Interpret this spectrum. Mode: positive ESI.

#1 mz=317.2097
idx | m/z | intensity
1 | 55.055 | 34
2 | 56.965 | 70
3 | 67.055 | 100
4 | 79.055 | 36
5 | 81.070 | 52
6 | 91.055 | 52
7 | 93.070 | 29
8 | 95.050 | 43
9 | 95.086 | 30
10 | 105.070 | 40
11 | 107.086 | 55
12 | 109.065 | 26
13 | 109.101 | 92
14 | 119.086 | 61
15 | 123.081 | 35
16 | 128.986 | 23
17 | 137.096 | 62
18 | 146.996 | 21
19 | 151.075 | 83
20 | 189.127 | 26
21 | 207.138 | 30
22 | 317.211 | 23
Assigned ions: 151.075 C9H11O2+, 137.096 C9H13O+, 119.086 C9H11+, 109.101 C8H13+, 107.086 C8H11+, 67.055 C5H7+. Ion formula C20H29O3+; adduct and structure open. May be an in-source fragment. Eluted at 12.6 min.

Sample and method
Organism or sample type: Arabidopsis thaliana
Mass spectrometer: Q Exactive
Study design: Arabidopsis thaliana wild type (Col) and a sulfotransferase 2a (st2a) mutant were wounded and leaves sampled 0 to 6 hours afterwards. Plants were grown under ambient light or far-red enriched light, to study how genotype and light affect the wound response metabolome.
Sample: genotype: wild type (Col); method: C18 reverse phase, positive ESI, Q Exactive; material: leaves; extract: methanol-water (1:1); time: 6 h after wounding; treatment: wounding; setting: far-red enriched light
Study: Athaliana WT mutant 0-6h positive mode
